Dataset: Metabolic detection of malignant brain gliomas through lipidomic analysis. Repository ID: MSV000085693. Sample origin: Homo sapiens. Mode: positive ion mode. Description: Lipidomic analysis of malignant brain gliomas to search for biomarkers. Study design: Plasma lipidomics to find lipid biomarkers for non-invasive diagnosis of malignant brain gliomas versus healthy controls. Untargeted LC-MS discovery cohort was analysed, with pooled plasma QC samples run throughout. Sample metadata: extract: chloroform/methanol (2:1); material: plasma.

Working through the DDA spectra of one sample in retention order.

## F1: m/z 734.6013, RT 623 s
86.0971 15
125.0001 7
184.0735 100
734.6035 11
C41H85NO7P+; most likely C41H84NO7P as [M+H]+. No structure assigned. Class: Glycerophospholipids. (p = 0.99).
Peak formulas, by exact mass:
734.6035 precursor
184.0735 C5H15NO4P+
125.0001 C2H6O4P+
86.0971 C5H12N+

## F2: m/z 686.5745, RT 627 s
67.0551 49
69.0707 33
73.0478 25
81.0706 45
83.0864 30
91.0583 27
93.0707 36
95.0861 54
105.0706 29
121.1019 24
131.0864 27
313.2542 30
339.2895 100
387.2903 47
Ion formula probably C43H76NO5+.
Peak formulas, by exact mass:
387.2903 C25H39O3+
339.2895 C21H39O3+
313.2542 C22H33O+
131.0864 C10H11+
121.1019 C9H13+
105.0706 C8H9+
95.0861 C7H11+
93.0707 C7H9+
83.0864 C6H11+
81.0706 C6H9+
69.0707 C5H9+
67.0551 C5H7+

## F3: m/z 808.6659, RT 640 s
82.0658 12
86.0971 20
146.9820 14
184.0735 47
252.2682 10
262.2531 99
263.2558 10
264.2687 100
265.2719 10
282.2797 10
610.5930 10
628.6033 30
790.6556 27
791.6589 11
HexCer 42:3;O2, C48H89NO8, [M+H]+; hexosylceramide by its class-specific fragments. Sum composition; the individual chains are not resolved.
Peak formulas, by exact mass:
790.6556 C48H88NO7+
610.5930 C42H76NO+
282.2797 C18H36NO+
264.2687 C18H34N+
262.2531 C18H32N+
252.2682 C17H34N+
82.0658 C5H8N+

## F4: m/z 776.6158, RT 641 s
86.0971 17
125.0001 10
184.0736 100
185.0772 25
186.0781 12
Fragments are those of a phosphatidylcholine. Mass fits PC 35:0, C43H86NO8P, as [M+H]+. Sum composition; the individual chains are not resolved.
Peak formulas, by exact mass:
184.0736 C5H15NO4P+
125.0001 C2H6O4P+
86.0971 C5H12N+

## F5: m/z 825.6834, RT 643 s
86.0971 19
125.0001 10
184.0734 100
[M+H]+ of SM 43:3;O2, C48H93N2O6P. (p = 0.97).
Peak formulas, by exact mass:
184.0734 C5H15NO4P+
125.0001 C2H6O4P+
86.0971 C5H12N+

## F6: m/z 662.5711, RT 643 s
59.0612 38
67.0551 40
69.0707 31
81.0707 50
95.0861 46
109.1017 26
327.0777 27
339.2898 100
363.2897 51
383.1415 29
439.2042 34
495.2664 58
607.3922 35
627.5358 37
diacylglycerol; DG 18:1_20:3; C41H72O5; [M+NH4]+.
Peak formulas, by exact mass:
627.5358 C41H71O4+
363.2897 C23H39O3+
339.2898 C21H39O3+
109.1017 C8H13+
95.0861 C7H11+
81.0707 C6H9+
69.0707 C5H9+
67.0551 C5H7+

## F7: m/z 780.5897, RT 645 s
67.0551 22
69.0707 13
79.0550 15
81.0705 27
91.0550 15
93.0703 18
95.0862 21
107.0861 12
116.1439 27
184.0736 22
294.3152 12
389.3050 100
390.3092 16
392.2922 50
Composition C45H83NO7P+; not identified further. Class: Glycerophospholipids. (p = 1.00).
Peak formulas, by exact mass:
392.2922 C20H43NO4P+
389.3050 C25H41O3+
294.3152 C20H40N+
184.0736 C5H15NO4P+
116.1439 C7H18N+
107.0861 C8H11+
95.0862 C7H11+
93.0703 C7H9+
91.0550 C7H7+
81.0705 C6H9+
79.0550 C6H7+
69.0707 C5H9+
67.0551 C5H7+

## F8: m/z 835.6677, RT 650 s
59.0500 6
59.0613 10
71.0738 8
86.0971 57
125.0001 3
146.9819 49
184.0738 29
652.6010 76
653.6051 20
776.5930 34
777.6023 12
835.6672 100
Composition C47H93N2NaO6P+; not identified further. Class: Sphingolipids. (p = 0.99).
Peak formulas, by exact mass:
835.6672 precursor
776.5930 C44H84NNaO6P+
146.9819 C2H5NaO4P+
86.0971 C5H12N+
59.0613 C2H7N2+
59.0500 C3H7O+

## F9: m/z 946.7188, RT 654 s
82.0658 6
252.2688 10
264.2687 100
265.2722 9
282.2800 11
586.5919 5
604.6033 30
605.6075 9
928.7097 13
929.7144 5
C52H100NO13+; most likely C52H99NO13 as [M+H]+. No structure assigned. Class: Sphingolipids. (p = 0.98).
Peak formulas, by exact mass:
928.7097 C52H98NO12+
604.6033 C40H78NO2+
586.5919 C40H76NO+
282.2800 C18H36NO+
264.2687 C18H34N+
252.2688 C17H34N+
82.0658 C5H8N+

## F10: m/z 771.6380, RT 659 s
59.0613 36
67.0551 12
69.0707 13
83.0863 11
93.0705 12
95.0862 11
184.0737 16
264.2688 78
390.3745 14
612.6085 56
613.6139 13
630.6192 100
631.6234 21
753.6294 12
Composition C44H88N2O6P+; not identified further. Class: Organic phosphoric acids and derivatives. (p = 0.98).
Peak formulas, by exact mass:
753.6294 C44H86N2O5P+
630.6192 C42H80NO2+
612.6085 C42H78NO+
390.3745 C26H48NO+
264.2688 C18H34N+
184.0737 C5H15NO4P+
95.0862 C7H11+
93.0705 C7H9+
83.0863 C6H11+
69.0707 C5H9+
67.0551 C5H7+
59.0613 C2H7N2+

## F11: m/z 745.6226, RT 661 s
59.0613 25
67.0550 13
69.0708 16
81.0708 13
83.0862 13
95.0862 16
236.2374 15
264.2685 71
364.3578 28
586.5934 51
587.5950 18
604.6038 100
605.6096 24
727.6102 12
Composition C42H86N2O6P+; not identified further. Class: Organic phosphoric acids and derivatives. (p = 0.98).
Peak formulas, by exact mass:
727.6102 C42H84N2O5P+
604.6038 C40H78NO2+
586.5934 C40H76NO+
364.3578 C24H46NO+
264.2685 C18H34N+
236.2374 C16H30N+
95.0862 C7H11+
83.0862 C6H11+
81.0708 C6H9+
69.0708 C5H9+
67.0550 C5H7+
59.0613 C2H7N2+

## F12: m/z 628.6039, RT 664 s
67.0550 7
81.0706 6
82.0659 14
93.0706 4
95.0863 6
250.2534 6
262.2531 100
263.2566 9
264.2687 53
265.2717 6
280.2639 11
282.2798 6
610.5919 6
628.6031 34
Composition C42H78NO2+; not identified further. (p = 0.99).
Peak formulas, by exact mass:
628.6031 precursor
610.5919 C42H76NO+
282.2798 C18H36NO+
280.2639 C18H34NO+
264.2687 C18H34N+
262.2531 C18H32N+
250.2534 C17H32N+
95.0863 C7H11+
93.0706 C7H9+
82.0659 C5H8N+
81.0706 C6H9+
67.0550 C5H7+

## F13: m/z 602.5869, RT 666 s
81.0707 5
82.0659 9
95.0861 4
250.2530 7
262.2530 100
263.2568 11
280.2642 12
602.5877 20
Composition C40H76NO2+; not identified further. (p = 1.00).
Peak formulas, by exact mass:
602.5877 precursor
280.2642 C18H34NO+
262.2530 C18H32N+
250.2530 C17H32N+
95.0861 C7H11+
82.0659 C5H8N+
81.0707 C6H9+

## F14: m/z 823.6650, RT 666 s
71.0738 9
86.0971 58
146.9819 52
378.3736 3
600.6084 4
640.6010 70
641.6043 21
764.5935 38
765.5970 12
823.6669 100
[M+Na]+ of SM 41:1;O2, C46H93N2O6P. (p = 0.98).
Peak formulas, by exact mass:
823.6669 precursor
764.5935 C43H84NNaO6P+
146.9819 C2H5NaO4P+
86.0971 C5H12N+

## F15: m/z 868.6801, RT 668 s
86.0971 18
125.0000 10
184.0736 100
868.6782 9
phosphatidylcholine; PC 42:3; C50H94NO8P; [M+H]+. Only the total of carbons and double bonds is known.
Peak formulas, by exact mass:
868.6782 precursor
184.0736 C5H15NO4P+
125.0000 C2H6O4P+
86.0971 C5H12N+

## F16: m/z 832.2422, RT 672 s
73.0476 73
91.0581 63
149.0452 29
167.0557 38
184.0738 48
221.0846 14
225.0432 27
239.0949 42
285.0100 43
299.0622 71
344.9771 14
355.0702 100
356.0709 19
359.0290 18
Unknown.

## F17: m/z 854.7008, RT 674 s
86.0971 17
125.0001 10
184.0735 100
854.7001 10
ether phosphatidylcholine; PC O-42:3; C50H96NO7P; [M+H]+. Sum composition; the individual chains are not resolved.
Peak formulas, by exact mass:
854.7001 precursor
184.0735 C5H15NO4P+
125.0001 C2H6O4P+
86.0971 C5H12N+

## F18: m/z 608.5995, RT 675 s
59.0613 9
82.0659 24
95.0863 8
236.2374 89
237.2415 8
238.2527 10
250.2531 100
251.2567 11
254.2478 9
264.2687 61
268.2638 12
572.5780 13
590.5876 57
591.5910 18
ceramide; Cer 39:1;O2; C39H77NO3; [M+H]+.
Peak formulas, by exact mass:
590.5876 C39H76NO2+
572.5780 C39H74NO+
268.2638 C17H34NO+
264.2687 C18H34N+
254.2478 C16H32NO+
250.2531 C17H32N+
238.2527 C16H32N+
236.2374 C16H30N+
95.0863 C7H11+
82.0659 C5H8N+

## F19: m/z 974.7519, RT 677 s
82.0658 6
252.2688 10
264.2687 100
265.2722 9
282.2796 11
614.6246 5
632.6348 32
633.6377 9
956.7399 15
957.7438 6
C54H104NO13+; most likely C54H103NO13 as [M+H]+. No structure assigned. Class: Sphingolipids. (p = 0.99).
Peak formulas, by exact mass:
956.7399 C54H102NO12+
632.6348 C42H82NO2+
614.6246 C42H80NO+
282.2796 C18H36NO+
264.2687 C18H34N+
252.2688 C17H34N+
82.0658 C5H8N+

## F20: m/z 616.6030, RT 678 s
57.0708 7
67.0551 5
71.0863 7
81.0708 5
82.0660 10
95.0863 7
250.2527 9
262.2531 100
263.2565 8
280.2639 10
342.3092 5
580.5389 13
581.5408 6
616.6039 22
Composition C41H78NO2+; not identified further. (p = 0.99).
Peak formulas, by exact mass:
616.6039 precursor
280.2639 C18H34NO+
262.2531 C18H32N+
250.2527 C17H32N+
95.0863 C7H11+
82.0660 C5H8N+
81.0708 C6H9+
71.0863 C5H11+
67.0551 C5H7+
57.0708 C4H9+

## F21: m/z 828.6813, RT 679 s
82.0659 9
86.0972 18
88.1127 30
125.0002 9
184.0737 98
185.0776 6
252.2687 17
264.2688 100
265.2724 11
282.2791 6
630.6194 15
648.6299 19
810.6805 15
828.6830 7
Lipid: PC O-40:2 (C48H94NO7P, [M+H]+).
Peak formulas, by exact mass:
828.6830 precursor
810.6805 C48H93NO6P+
648.6299 C42H82NO3+
630.6194 C42H80NO2+
282.2791 C18H36NO+
264.2688 C18H34N+
252.2687 C17H34N+
184.0737 C5H15NO4P+
125.0002 C2H6O4P+
88.1127 C5H14N+
86.0972 C5H12N+
82.0659 C5H8N+

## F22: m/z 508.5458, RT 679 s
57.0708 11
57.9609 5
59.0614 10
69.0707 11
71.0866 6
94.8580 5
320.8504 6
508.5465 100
Composition C34H70NO+; not identified further. (p = 0.91).
Peak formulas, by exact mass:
508.5465 precursor
71.0866 C5H11+
69.0707 C5H9+
57.0708 C4H9+

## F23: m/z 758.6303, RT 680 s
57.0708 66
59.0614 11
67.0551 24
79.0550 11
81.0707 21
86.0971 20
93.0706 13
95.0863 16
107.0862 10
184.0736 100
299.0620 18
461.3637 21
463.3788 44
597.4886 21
The ion is best explained as C47H84NO6+.
Peak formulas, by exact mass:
597.4886 C39H65O4+
463.3788 C29H51O4+
461.3637 C29H49O4+
184.0736 C9H12O4+•
107.0862 C8H11+
95.0863 C7H11+
93.0706 C7H9+
86.0971 C5H12N+
81.0707 C6H9+
79.0550 C6H7+
67.0551 C5H7+
57.0708 C4H9+

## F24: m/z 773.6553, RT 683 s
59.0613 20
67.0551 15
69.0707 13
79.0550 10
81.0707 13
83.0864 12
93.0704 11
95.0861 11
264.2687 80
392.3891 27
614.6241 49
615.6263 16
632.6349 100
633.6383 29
C44H90N2O6P+; most likely C44H89N2O6P as [M+H]+. No structure assigned. Class: Organic phosphoric acids and derivatives. (p = 0.97).
Peak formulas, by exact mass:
632.6349 C42H82NO2+
614.6241 C42H80NO+
392.3891 C26H50NO+
264.2687 C18H34N+
95.0861 C7H11+
93.0704 C7H9+
83.0864 C6H11+
81.0707 C6H9+
79.0550 C6H7+
69.0707 C5H9+
67.0551 C5H7+
59.0613 C2H7N2+

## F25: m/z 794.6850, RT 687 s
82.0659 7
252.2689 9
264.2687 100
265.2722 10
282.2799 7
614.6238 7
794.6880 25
C48H92NO7+; most likely C48H93NO8 as [M+H-H2O]+. No structure assigned. Class: Sphingolipids. (p = 0.97).
Peak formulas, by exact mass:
794.6880 precursor
614.6238 C42H80NO+
282.2799 C18H36NO+
264.2687 C18H34N+
252.2689 C17H34N+
82.0659 C5H8N+

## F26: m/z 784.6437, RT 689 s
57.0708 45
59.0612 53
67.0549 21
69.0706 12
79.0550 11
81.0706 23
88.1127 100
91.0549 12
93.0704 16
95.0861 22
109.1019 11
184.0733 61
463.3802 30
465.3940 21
Level 4: C49H86NO6+.
Peak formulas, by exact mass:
465.3940 C29H53O4+
463.3802 C29H51O4+
184.0733 C9H12O4+•
109.1019 C8H13+
95.0861 C7H11+
93.0704 C7H9+
91.0549 C7H7+
88.1127 C5H14N+
81.0706 C6H9+
79.0550 C6H7+
69.0706 C5H9+
67.0549 C5H7+
57.0708 C4H9+

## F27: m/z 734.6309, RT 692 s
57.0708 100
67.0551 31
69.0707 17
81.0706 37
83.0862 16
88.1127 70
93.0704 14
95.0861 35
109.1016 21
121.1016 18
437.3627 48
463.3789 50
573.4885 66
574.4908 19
Composition C45H84NO6+; not identified further. Class: Glycerolipids. (p = 0.99).
Peak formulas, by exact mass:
573.4885 C37H65O4+
463.3789 C29H51O4+
437.3627 C27H49O4+
121.1016 C9H13+
109.1016 C8H13+
95.0861 C7H11+
93.0704 C7H9+
83.0862 C6H11+
81.0706 C6H9+
69.0707 C5H9+
67.0551 C5H7+
57.0708 C4H9+

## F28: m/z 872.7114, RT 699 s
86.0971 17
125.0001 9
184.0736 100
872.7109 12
phosphatidylcholine; PC 42:1; C50H98NO8P; [M+H]+.
Peak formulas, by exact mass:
872.7109 precursor
184.0736 C5H15NO4P+
125.0001 C2H6O4P+
86.0971 C5H12N+

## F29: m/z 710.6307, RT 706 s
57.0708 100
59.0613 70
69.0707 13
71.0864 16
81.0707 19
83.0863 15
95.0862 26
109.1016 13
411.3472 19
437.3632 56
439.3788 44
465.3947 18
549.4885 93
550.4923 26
[M+NH4]+ of TG 40:1, C43H80O6 (rule-based lipid annotation). Only the total of carbons and double bonds is known.
Peak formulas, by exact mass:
549.4885 C35H65O4+
465.3947 C29H53O4+
439.3788 C27H51O4+
437.3632 C27H49O4+
411.3472 C25H47O4+
109.1016 C8H13+
95.0862 C7H11+
83.0863 C6H11+
81.0707 C6H9+
71.0864 C5H11+
69.0707 C5H9+
57.0708 C4H9+

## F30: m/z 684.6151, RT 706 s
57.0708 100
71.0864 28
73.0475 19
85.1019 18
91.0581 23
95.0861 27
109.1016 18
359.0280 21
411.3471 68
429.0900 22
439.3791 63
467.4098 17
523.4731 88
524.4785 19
Lipid: TG 38:0 (C41H78O6, [M+NH4]+). Sum composition; the individual chains are not resolved.
Peak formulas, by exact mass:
523.4731 C33H63O4+
467.4098 C29H55O4+
439.3791 C27H51O4+
411.3471 C25H47O4+
109.1016 C8H13+
95.0861 C7H11+
85.1019 C6H13+
71.0864 C5H11+
57.0708 C4H9+
